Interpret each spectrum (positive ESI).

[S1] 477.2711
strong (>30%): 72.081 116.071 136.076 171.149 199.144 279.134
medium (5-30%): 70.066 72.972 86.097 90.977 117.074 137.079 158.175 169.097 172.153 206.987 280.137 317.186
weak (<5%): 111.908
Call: Ion C24H37N4O6+, likely [M+H]+ of C24H36N4O6; structure open. (p = 0.97). Eluted at 144 s.
Peak assignments: 70.066 = C4H8N+; 72.081 = C4H10N+; 86.097 = C5H12N+; 116.071 = C5H10NO2+; 136.076 = C8H10NO+; 169.097 = C8H13N2O2+; 171.149 = C9H19N2O+; 199.144 = C10H19N2O2+; 279.134 = C14H19N2O4+; 317.186 = C18H25N2O3+
Candidates for C24H36N4O6 [M+H]+, with the chance of each: 19% CC(C)C(N)C(=O)NC(C(=O)NC(Cc1ccc(O)cc1)C(=O)N1CCCC1C(=O)O)C(C)C (in silico); 81% not listed

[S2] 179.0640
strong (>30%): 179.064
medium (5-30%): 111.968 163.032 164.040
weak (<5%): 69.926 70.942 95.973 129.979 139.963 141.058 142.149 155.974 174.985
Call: No confident match or formula. Eluted at 135 s.

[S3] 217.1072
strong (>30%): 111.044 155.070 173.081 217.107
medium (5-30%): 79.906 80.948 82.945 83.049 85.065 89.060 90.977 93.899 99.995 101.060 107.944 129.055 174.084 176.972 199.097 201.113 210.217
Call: Ion C10H17O5+, likely [M+H]+ of C10H16O5; structure open. (p = 0.77). Eluted at 162 s.
Peak assignments: 83.049 = C5H7O+; 85.065 = C5H9O+; 89.060 = C4H9O2+; 101.060 = C5H9O2+; 111.044 = C6H7O2+; 129.055 = C6H9O3+; 155.070 = C8H11O3+; 173.081 = C8H13O4+; 199.097 = C10H15O4+; 217.107 = precursor
Candidates, with the chance of each: 29% Lactone G (AA-DEG), O=C1CCCCC(=O)OCCOCCO1 as [M+H]+; 5% bis(2-hydroxyethyl) hexanedioate, O=C(CCCCC(=O)OCCO)OCCO as [M+H-H2O]+; 66% not listed

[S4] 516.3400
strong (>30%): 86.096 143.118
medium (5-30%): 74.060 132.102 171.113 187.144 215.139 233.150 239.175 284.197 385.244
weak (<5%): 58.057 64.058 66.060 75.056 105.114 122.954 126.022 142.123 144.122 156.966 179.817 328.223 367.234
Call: Ion C24H46N5O7+, likely [M+H]+ of C24H45N5O7; structure open. (p = 0.98). Eluted at 186 s.
Peak assignments: 74.060 = C3H8NO+; 86.096 = C5H12N+; 132.102 = C6H14NO2+; 142.123 = C8H16NO+; 143.118 = C7H15N2O+; 171.113 = C8H15N2O2+; 187.144 = C9H19N2O2+; 215.139 = C10H19N2O3+; 233.150 = C10H21N2O4+; 239.175 = C13H23N2O2+; 284.197 = C14H26N3O3+; 328.223 = C16H30N3O4+; 385.244 = C18H33N4O5+

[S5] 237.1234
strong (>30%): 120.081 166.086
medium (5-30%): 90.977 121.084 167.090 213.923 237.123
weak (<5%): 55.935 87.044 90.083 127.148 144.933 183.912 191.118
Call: The ion is C12H17N2O3+. Likely class: Carboxylic acids and derivatives. (p = 1.00). Eluted at 62 s.
Peak assignments: 120.081 = C8H10N+; 166.086 = C9H12NO2+; 191.118 = C11H15N2O+; 237.123 = precursor
Candidates for C12H16N2O3 [M+H]+, with the chance of each: 29% Ala-phe, CC(N)C(=O)NC(Cc1ccccc1)C(=O)O; 8% 2-(ethylcarbamoylamino)-3-phenylpropanoic acid, CCNC(=O)NC(Cc1ccccc1)C(=O)O; 3% beta-Ala-Phe, NCCC(=O)NC(Cc1ccccc1)C(=O)O; 60% not listed

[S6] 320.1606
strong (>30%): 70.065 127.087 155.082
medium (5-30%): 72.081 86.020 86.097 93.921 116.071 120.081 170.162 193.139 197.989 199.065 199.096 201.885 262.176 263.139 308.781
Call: The ion is C16H22N3O4+. (p = 1.00). Eluted at 136 s.
Peak assignments: 70.065 = C4H8N+; 72.081 = C4H10N+; 86.097 = C5H12N+; 116.071 = C5H10NO2+; 120.081 = C8H10N+; 127.087 = C6H11N2O+; 155.082 = C7H11N2O2+; 199.096 = C10H15O4+; 263.139 = C14H19N2O3+

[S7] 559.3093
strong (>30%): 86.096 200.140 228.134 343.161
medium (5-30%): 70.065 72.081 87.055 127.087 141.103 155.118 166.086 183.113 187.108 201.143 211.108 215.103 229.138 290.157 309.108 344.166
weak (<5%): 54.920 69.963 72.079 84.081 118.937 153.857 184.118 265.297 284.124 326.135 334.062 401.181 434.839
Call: Ion C24H43N6O9+, likely [M+H]+ of C24H42N6O9; structure open. (p = 0.98). Eluted at 155 s.
Peak assignments: 70.065 = C4H8N+; 72.081 = C4H10N+; 84.081 = C5H10N+; 86.096 = C5H12N+; 87.055 = C3H7N2O+; 127.087 = C6H11N2O+; 141.103 = C7H13N2O+; 155.118 = C8H15N2O+; 166.086 = C9H12NO2+; 183.113 = C9H15N2O2+; 187.108 = C8H15N2O3+; 200.140 = C9H18N3O2+; 211.108 = C10H15N2O3+; 215.103 = C9H15N2O4+; 228.134 = C10H18N3O3+; 284.124 = C12H18N3O5+; 309.108 = C14H17N2O6+; 326.135 = C14H20N3O6+; 343.161 = C14H23N4O6+; 401.181 = C19H29O9+
Candidates for C24H42N6O9 [M+H]+, with the chance of each: 18% CC(C)CC(NC(=O)C(N)CC(N)=O)C(=O)NC(CC(=O)O)C(=O)NC(C(=O)NC(C(=O)O)C(C)C)C(C)C (in silico); 82% not listed

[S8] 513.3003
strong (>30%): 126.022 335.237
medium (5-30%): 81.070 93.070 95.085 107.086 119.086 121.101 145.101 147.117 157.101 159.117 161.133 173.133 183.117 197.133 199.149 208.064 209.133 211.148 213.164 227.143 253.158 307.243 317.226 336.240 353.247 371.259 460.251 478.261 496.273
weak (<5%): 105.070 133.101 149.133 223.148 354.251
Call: The ion is C26H45N2O6S+. Another ion of the same compound would help confirm this. (p = 0.90). Eluted at 214 s.
Peak assignments: 81.070 = C6H9+; 93.070 = C7H9+; 95.085 = C7H11+; 105.070 = C8H9+; 107.086 = C8H11+; 119.086 = C9H11+; 121.101 = C9H13+; 126.022 = C2H8NO3S+; 133.101 = C10H13+; 145.101 = C11H13+; 147.117 = C11H15+; 149.133 = C11H17+; 157.101 = C12H13+; 159.117 = C12H15+; 161.133 = C12H17+; 173.133 = C13H17+; 183.117 = C14H15+; 197.133 = C15H17+; 199.149 = C15H19+; 208.064 = C7H14NO4S+; 211.148 = C16H19+; 213.164 = C16H21+; 227.143 = C16H19O+; 307.243 = C23H31+; 371.259 = C24H35O3+; 460.251 = C26H38NO4S+; 478.261 = C26H40NO5S+; 496.273 = C26H42NO6S+

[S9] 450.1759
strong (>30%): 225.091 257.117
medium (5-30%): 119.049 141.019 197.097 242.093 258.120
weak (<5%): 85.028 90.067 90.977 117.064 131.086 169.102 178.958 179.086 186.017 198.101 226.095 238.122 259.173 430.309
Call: Ion C22H28NO9+, likely [M+NH4]+ of C22H24O9; structure open. (p = 0.96). Eluted at 231 s.
Peak assignments: 119.049 = C8H7O+; 141.019 = C6H5O4+; 197.097 = C14H13O+; 225.091 = C15H13O2+; 242.093 = C15H14O3+•; 257.117 = C16H17O3+

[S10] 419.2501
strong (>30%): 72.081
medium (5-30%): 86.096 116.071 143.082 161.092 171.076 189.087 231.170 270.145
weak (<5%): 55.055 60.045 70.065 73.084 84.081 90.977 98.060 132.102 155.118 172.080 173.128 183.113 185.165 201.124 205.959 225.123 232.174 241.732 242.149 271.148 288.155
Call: Ion C18H35N4O7+, likely [M+H]+ of C18H34N4O7; structure open. (p = 0.98). Eluted at 133 s.
Peak assignments: 60.045 = C2H6NO+; 72.081 = C4H10N+; 86.096 = C5H12N+; 116.071 = C5H10NO2+; 143.082 = C6H11N2O2+; 161.092 = C6H13N2O3+; 171.076 = C7H11N2O3+; 173.128 = C8H17N2O2+; 189.087 = C7H13N2O4+; 225.123 = C11H17N2O3+; 231.170 = C11H23N2O3+; 270.145 = C12H20N3O4+
Candidates for C18H34N4O7 [M+H]+, with the chance of each: 22% CC(C)CC(NC(=O)C(NC(=O)C(NC(=O)C(N)CO)C(C)O)C(C)C)C(=O)O; 3% CCC(C)C(NC(=O)C(NC(=O)C(NC(=O)C(N)CO)C(C)O)C(C)C)C(=O)O (in silico); 75% not listed

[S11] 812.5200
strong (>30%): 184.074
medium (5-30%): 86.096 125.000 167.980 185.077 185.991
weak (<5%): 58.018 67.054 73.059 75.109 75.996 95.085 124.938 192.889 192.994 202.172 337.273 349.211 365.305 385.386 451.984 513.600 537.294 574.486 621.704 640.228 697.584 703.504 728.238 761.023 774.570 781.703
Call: Formula only (level 4): ion C47H75NO8P+; adduct uncertain. Eluted at 338 s.
Peak assignments: 86.096 = C5H12N+; 125.000 = C2H6O4P+; 184.074 = C5H15NO4P+

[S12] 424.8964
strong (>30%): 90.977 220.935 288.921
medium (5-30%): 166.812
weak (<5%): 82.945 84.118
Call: Unassigned. Eluted at 259 s.

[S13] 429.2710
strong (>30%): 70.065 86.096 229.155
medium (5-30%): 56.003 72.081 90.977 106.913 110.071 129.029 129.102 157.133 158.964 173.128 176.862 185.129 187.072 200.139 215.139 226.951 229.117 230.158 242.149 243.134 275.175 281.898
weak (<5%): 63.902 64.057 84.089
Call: Ion C20H37N4O6+, likely [M+H]+ of C20H36N4O6; structure open. (p = 0.93). Eluted at 147 s.
Peak assignments: 70.065 = C4H8N+; 72.081 = C4H10N+; 86.096 = C5H12N+; 110.071 = C5H8N3+; 129.029 = C4H5N2O3+; 129.102 = C6H13N2O+; 157.133 = C8H17N2O+; 173.128 = C8H17N2O2+; 185.129 = C9H17N2O2+; 187.072 = C7H11N2O4+; 200.139 = C9H18N3O2+; 215.139 = C10H19N2O3+; 229.117 = C10H17N2O4+; 229.155 = C11H21N2O3+; 242.149 = C11H20N3O3+; 243.134 = C11H19N2O4+
Candidates for C20H36N4O6 [M+H]+, with the chance of each: 9% CCC(C)C(NC(=O)C1CCCN1C(=O)C(NC(=O)C(N)C(C)O)C(C)C)C(=O)O (in silico); 3% CC(C)CC(NC(=O)C1CCCN1C(=O)C(NC(=O)C(N)C(C)O)C(C)C)C(=O)O (in silico); 88% not listed

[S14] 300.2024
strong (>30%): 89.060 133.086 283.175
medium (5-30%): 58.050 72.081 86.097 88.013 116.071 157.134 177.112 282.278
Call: The ion is C12H30NO7+. (p = 1.00). Eluted at 112 s.
Peak assignments: 89.060 = C4H9O2+; 133.086 = C6H13O3+; 283.175 = C12H27O7+

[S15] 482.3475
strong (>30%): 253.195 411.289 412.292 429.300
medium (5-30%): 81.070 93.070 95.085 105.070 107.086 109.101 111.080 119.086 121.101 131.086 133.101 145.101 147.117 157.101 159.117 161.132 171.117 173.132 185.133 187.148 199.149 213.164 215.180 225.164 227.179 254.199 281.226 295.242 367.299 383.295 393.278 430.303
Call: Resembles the [M+NH4]+ spectrum of trihydroxycholestanoic acid (CC(CCCC(C)C1CCC2C3C(O)CC4CC(O)CCC4(C)C3CC(O)C12C)C(=O)O, m/z 468.3684); the precursor differs by +O -H2. That gives C27H44O6 ([M+NH4]+). Most simply CH2 oxidized to a carbonyl, position undetermined. The link is tentative. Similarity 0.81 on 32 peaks. Eluted at 272 s.
Peak assignments: 81.070 = C6H9+; 93.070 = C7H9+; 95.085 = C7H11+; 105.070 = C8H9+; 107.086 = C8H11+; 109.101 = C8H13+; 111.080 = C7H11O+; 119.086 = C9H11+; 121.101 = C9H13+; 131.086 = C10H11+; 133.101 = C10H13+; 145.101 = C11H13+; 147.117 = C11H15+; 157.101 = C12H13+; 159.117 = C12H15+; 161.132 = C12H17+; 171.117 = C13H15+; 173.132 = C13H17+; 185.133 = C14H17+; 187.148 = C14H19+; 199.149 = C15H19+; 213.164 = C16H21+; 215.180 = C16H23+; 225.164 = C17H21+; 227.179 = C17H23+; 253.195 = C19H25+; 393.278 = C27H37O2+; 411.289 = C27H39O3+; 429.300 = C27H41O4+

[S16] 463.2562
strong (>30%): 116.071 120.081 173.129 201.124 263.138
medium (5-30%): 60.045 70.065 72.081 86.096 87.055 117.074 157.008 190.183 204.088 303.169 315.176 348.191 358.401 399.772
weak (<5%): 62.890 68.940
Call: Ion C23H35N4O6+, likely [M+H]+ of C23H34N4O6; structure open. (p = 0.99). Eluted at 174 s.
Peak assignments: 60.045 = C2H6NO+; 70.065 = C4H8N+; 72.081 = C4H10N+; 86.096 = C5H12N+; 87.055 = C3H7N2O+; 116.071 = C5H10NO2+; 120.081 = C8H10N+; 173.129 = C8H17N2O2+; 201.124 = C9H17N2O3+; 263.138 = C14H19N2O3+; 348.191 = C18H26N3O4+

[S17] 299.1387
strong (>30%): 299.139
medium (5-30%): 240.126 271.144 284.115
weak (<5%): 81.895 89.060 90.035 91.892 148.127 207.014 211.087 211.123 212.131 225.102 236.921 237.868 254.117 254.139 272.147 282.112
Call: Best ion formula, uncertain: C17H19N2O3+. (p = 0.79). Eluted at 216 s.
Peak assignments: 211.087 = C13H11N2O+; 211.123 = C14H15N2+; 212.131 = C14H16N2+•; 225.102 = C14H13N2O+; 240.126 = C15H16N2O+•; 254.117 = C16H16NO2+; 271.144 = C16H19N2O2+; 282.112 = C17H16NO3+; 284.115 = C16H16N2O3+•; 299.139 = precursor

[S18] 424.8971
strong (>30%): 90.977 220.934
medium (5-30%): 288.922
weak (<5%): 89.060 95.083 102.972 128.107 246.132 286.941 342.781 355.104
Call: No confident match or formula. Eluted at 308 s.

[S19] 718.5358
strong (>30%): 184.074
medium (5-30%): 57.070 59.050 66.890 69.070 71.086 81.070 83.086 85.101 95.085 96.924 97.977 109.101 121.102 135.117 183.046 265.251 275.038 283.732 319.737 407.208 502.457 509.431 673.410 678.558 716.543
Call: Level 3: PC 31:1 | C39H76NO8P | [M+H]+. Eluted at 410 s.
Peak assignments: 57.070 = C4H9+; 59.050 = C3H7O+; 69.070 = C5H9+; 71.086 = C5H11+; 81.070 = C6H9+; 83.086 = C6H11+; 85.101 = C6H13+; 95.085 = C7H11+; 109.101 = C8H13+; 121.102 = C9H13+; 135.117 = C10H15+; 184.074 = C5H15NO4P+

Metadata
Sample origin: Mus sp.
Instrument: Q Exactive
Material: small intestine lumen contents
Study: Mice GI lumen contents
MassIVE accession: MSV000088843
